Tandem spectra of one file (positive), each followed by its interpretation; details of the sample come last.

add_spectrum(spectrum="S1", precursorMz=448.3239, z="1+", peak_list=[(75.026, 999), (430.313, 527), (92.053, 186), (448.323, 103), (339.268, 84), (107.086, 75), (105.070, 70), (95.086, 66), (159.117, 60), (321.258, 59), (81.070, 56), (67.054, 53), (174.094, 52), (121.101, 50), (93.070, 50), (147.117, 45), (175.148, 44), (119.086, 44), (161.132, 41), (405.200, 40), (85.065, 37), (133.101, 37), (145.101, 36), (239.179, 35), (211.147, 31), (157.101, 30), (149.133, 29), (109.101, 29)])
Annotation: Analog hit: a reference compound | CSCCNC1CCC2(C)C(C1)CC(O)C1C2CC(O)C2(C)C(C(C)CCC(=O)O)CCC12 | [M+H]+ | delta -34.0055 | -H2O2. Likely C27H45NO2S, observed as [M+H]+. Reads as H2O2 fewer. The scaffold is a hypothesis. RT 416 s.
Annotated peaks: 448.323 C27H46NO2S+ (precursor); 430.313 C27H44NOS+; 321.258 C24H33+; 239.179 C18H23+; 211.147 C16H19+; 161.132 C12H17+; 159.117 C12H15+; 157.101 C12H13+; 149.133 C11H17+; 147.117 C11H15+; 145.101 C11H13+; 133.101 C10H13+; 121.101 C9H13+; 119.086 C9H11+; 109.101 C8H13+; 107.086 C8H11+; 105.070 C8H9+; 95.086 C7H11+; 93.070 C7H9+; 92.053 C3H10NS+; 81.070 C6H9+; 75.026 C3H7S+; 67.054 C5H7+

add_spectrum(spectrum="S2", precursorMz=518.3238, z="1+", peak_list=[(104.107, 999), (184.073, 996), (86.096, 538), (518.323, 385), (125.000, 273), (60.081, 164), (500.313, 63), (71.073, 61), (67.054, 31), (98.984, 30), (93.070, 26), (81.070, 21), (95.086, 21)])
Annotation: LPC 18:3, C26H48NO7P, [M+H]+; lysophosphatidylcholine by its class-specific fragments. Double-bond position and branching are not determined. RT 420 s.
Annotated peaks: 518.323 C26H49NO7P+ (precursor); 500.313 C26H47NO6P+; 184.073 C5H15NO4P+; 125.000 C2H6O4P+; 104.107 C5H14NO+; 86.096 C5H12N+; 60.081 C3H10N+

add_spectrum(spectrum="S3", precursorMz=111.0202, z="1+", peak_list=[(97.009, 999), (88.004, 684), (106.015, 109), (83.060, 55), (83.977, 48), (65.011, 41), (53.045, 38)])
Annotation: Unassigned. RT 418 s.

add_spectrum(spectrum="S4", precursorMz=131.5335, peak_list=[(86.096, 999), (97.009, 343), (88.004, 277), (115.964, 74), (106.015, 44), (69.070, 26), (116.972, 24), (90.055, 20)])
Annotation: Unassigned. RT 424 s.

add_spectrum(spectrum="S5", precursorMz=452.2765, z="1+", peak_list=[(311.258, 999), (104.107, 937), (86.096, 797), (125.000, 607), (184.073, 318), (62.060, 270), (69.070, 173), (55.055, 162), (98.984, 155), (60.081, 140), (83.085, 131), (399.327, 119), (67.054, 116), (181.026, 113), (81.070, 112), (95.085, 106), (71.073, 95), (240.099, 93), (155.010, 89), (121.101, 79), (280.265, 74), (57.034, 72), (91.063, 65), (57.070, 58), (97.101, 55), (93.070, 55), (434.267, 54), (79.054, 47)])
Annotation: The ion is C21H43NO7P+. Class: Glycerophospholipids. RT 432 s.
Annotated peaks: 434.267 C21H41NO6P+; 311.258 C19H35O3+; 240.099 C8H19NO5P+; 184.073 C5H15NO4P+; 181.026 C5H10O5P+; 155.010 C3H8O5P+; 125.000 C2H6O4P+; 121.101 C9H13+; 104.107 C5H14NO+; 98.984 H4O4P+; 97.101 C7H13+; 95.085 C7H11+; 93.070 C7H9+; 86.096 C5H12N+; 83.085 C6H11+; 81.070 C6H9+; 79.054 C6H7+; 69.070 C5H9+; 67.054 C5H7+; 62.060 C2H8NO+; 60.081 C3H10N+; 57.070 C4H9+; 57.034 C3H5O+; 55.055 C4H7+

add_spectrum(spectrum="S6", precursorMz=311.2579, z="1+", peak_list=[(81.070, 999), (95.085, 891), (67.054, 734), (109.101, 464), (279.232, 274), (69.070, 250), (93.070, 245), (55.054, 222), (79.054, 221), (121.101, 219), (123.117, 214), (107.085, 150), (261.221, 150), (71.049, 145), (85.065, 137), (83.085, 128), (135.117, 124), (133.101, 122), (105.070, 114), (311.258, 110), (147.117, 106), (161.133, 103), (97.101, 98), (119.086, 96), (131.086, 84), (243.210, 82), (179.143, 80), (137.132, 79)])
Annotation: The ion is C19H35O3+. Class: Fatty Acyls. RT 431 s.
Annotated peaks: 311.258 C19H35O3+ (precursor); 279.232 C18H31O2+; 261.221 C18H29O+; 243.210 C18H27+; 179.143 C12H19O+; 161.133 C12H17+; 147.117 C11H15+; 137.132 C10H17+; 135.117 C10H15+; 133.101 C10H13+; 131.086 C10H11+; 123.117 C9H15+; 121.101 C9H13+; 119.086 C9H11+; 109.101 C8H13+; 107.085 C8H11+; 105.070 C8H9+; 97.101 C7H13+; 95.085 C7H11+; 93.070 C7H9+; 85.065 C5H9O+; 83.085 C6H11+; 81.070 C6H9+; 79.054 C6H7+; 71.049 C4H7O+; 69.070 C5H9+; 67.054 C5H7+; 55.054 C4H7+

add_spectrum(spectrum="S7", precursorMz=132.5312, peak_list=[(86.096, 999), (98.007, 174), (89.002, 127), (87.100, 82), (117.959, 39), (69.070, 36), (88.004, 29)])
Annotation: No annotation. RT 421 s.

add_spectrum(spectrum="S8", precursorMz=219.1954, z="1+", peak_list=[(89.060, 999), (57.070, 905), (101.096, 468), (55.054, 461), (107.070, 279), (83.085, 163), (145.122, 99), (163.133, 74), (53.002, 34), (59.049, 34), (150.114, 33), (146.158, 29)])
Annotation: The ion is C12H27O3+. RT 426 s.
Annotated peaks: 163.133 C8H19O3+; 145.122 C8H17O2+; 107.070 C4H11O3+; 101.096 C6H13O+; 83.085 C6H11+; 57.070 C4H9+; 55.054 C4H7+

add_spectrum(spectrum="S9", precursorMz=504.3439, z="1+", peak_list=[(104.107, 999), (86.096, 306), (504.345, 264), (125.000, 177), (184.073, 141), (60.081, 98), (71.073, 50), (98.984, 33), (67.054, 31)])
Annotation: Likely formula C26H50NO6P ([M+H]+, ion C26H51NO6P+). Class: Glycerophospholipids. RT 428 s.
Annotated peaks: 504.345 C26H51NO6P+ (precursor); 184.073 C5H15NO4P+; 125.000 C2H6O4P+; 104.107 C5H14NO+; 86.096 C5H12N+; 60.081 C3H10N+

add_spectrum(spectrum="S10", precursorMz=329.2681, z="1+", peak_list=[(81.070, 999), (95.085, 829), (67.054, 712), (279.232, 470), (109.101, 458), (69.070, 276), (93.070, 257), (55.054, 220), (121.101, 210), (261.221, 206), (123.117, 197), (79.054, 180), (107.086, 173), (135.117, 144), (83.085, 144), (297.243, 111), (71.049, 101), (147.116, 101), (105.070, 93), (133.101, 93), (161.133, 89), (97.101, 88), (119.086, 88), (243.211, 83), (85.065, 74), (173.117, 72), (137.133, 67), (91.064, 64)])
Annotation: Likely formula C19H36O4 ([M+H]+, ion C19H37O4+). RT 432 s.
Annotated peaks: 297.243 C18H33O3+; 279.232 C18H31O2+; 261.221 C18H29O+; 243.211 C18H27+; 173.117 C9H17O3+; 161.133 C12H17+; 147.116 C11H15+; 137.133 C10H17+; 135.117 C10H15+; 133.101 C10H13+; 123.117 C9H15+; 121.101 C9H13+; 119.086 C9H11+; 109.101 C8H13+; 107.086 C8H11+; 105.070 C8H9+; 97.101 C7H13+; 95.085 C7H11+; 93.070 C7H9+; 85.065 C5H9O+; 83.085 C6H11+; 81.070 C6H9+; 79.054 C6H7+; 71.049 C4H7O+; 69.070 C5H9+; 67.054 C5H7+; 55.054 C4H7+

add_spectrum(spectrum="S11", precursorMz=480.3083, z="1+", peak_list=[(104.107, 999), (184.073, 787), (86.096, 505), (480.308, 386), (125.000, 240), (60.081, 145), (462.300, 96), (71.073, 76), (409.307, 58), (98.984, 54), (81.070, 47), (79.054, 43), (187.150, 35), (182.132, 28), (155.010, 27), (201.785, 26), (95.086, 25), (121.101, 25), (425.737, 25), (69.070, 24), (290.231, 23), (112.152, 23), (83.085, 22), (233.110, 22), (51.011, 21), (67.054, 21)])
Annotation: Fragments are those of a lysophosphatidylcholine. Mass fits LPC 15:1, C23H46NO7P, as [M+H]+. Double-bond position and branching are not determined. RT 419 s.
Annotated peaks: 480.308 C23H47NO7P+ (precursor); 409.307 C21H46O5P+; 184.073 C5H15NO4P+; 125.000 C2H6O4P+; 104.107 C5H14NO+; 98.984 H4O4P+; 86.096 C5H12N+; 81.070 C6H9+; 79.054 C6H7+; 60.081 C3H10N+

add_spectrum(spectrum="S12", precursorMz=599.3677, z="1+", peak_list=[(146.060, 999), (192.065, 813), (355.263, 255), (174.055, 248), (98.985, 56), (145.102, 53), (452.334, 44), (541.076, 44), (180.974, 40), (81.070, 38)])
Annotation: Likely formula C34H47NO7 ([M+NH4]+, ion C34H51N2O7+). Class: Steroids and steroid derivatives. RT 415 s.
Annotated peaks: 355.263 C24H35O2+; 192.065 C10H10NO3+; 174.055 C10H8NO2+; 146.060 C9H8NO+
Chance of each structure for C34H47NO7 [M+NH4]+: 15% CC(CCC(=O)O)C1CCC2C3C(O)CC4CC(OC(=O)CC5C(=O)Nc6ccccc65)CCC4(C)C3CC(O)C12C (in silico); 85% none of these

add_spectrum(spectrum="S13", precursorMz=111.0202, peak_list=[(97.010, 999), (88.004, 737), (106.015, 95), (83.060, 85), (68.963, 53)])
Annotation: Not annotated. RT 433 s.

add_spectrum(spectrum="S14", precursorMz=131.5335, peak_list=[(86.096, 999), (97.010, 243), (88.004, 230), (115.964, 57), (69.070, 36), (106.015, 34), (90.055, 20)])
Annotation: Not annotated. RT 419 s.

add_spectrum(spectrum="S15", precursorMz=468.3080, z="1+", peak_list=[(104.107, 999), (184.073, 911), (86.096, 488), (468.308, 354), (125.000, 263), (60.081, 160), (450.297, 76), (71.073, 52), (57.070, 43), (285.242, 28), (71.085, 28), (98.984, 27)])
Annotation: Lipid: LPC 14:0 (C22H46NO7P, [M+H]+). RT 415 s.
Annotated peaks: 468.308 C22H47NO7P+ (precursor); 450.297 C22H45NO6P+; 184.073 C5H15NO4P+; 125.000 C2H6O4P+; 104.107 C5H14NO+; 86.096 C5H12N+; 60.081 C3H10N+; 57.070 C4H9+

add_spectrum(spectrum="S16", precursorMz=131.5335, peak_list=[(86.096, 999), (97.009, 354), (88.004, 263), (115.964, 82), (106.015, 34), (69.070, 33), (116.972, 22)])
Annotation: Unknown. RT 431 s.

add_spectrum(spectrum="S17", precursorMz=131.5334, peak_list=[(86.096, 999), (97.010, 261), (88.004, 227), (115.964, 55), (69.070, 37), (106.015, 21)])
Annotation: Unassigned. RT 427 s.

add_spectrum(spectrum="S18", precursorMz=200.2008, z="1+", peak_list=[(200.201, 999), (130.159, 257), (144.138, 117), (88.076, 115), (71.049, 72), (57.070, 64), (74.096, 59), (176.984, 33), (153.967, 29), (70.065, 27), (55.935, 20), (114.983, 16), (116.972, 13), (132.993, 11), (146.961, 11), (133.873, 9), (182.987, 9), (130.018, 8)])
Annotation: Likely formula C12H25NO ([M+H]+, ion C12H26NO+). RT 419 s.
Annotated peaks: 200.201 C12H26NO+ (precursor); 144.138 C8H18NO+; 130.159 C8H20N+; 88.076 C4H10NO+; 74.096 C4H12N+; 71.049 C4H7O+; 70.065 C4H8N+; 57.070 C4H9+
Chance of each structure for C12H25NO [M+H]+: 47% N,N-dibutylbutanamide, CCCCN(CCCC)C(=O)CCC; 53% none of these

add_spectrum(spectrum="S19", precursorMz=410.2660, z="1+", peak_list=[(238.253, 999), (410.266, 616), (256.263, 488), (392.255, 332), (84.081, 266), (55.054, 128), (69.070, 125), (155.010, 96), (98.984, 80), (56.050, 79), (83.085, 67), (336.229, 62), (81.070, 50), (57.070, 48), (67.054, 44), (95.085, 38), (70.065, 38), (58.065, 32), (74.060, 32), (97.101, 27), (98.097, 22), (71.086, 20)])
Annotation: Lipid LPE O-14:1 (C19H40NO6P, [M+H]+); chains and positions are not fixed. RT 425 s.
Annotated peaks: 410.266 C19H41NO6P+ (precursor); 392.255 C19H39NO5P+; 336.229 C16H35NO4P+; 256.263 C16H34NO+; 238.253 C16H32N+; 155.010 C3H8O5P+; 98.984 H4O4P+; 84.081 C5H10N+; 83.085 C6H11+; 81.070 C6H9+; 69.070 C5H9+; 67.054 C5H7+; 57.070 C4H9+; 56.050 C3H6N+; 55.054 C4H7+

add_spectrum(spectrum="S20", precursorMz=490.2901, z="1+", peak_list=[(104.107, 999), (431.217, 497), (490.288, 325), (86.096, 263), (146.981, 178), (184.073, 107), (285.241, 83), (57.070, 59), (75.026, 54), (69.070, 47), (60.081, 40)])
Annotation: C22H46NO7P, seen as [M+Na]+: LPC 14:0. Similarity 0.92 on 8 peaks. RT 417 s.
Annotated peaks: 490.288 C22H46NNaO7P+ (precursor); 431.217 C19H37NaO7P+; 146.981 C2H5NaO4P+; 104.107 C5H14NO+; 86.096 C5H12N+; 60.081 C3H10N+; 57.070 C4H9+

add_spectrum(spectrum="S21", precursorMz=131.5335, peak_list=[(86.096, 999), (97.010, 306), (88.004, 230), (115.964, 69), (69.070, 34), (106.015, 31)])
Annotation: Unknown. RT 416 s.

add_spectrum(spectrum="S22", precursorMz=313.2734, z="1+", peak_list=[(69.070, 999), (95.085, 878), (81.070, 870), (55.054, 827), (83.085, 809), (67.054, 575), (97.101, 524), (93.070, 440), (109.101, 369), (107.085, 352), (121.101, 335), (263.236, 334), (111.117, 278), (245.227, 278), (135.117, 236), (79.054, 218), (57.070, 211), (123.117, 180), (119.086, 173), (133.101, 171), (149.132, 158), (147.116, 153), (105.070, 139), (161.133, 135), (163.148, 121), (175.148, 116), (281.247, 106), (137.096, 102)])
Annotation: The ion is C19H37O3+. Class: Fatty Acyls. RT 420 s.
Annotated peaks: 281.247 C18H33O2+; 263.236 C18H31O+; 245.227 C18H29+; 163.148 C12H19+; 161.133 C12H17+; 149.132 C11H17+; 147.116 C11H15+; 137.096 C9H13O+; 135.117 C10H15+; 133.101 C10H13+; 123.117 C9H15+; 121.101 C9H13+; 119.086 C9H11+; 111.117 C8H15+; 109.101 C8H13+; 107.085 C8H11+; 105.070 C8H9+; 97.101 C7H13+; 95.085 C7H11+; 93.070 C7H9+; 83.085 C6H11+; 81.070 C6H9+; 79.054 C6H7+; 69.070 C5H9+; 67.054 C5H7+; 57.070 C4H9+; 55.054 C4H7+

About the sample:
Source: Mus musculus
Acquired on: Q Exactive
Material: cecum
Extract: 70% methanol
Title: BAAT knockout mouse metabolome
Keywords: Mouse, bile acid, BAAT
Accession: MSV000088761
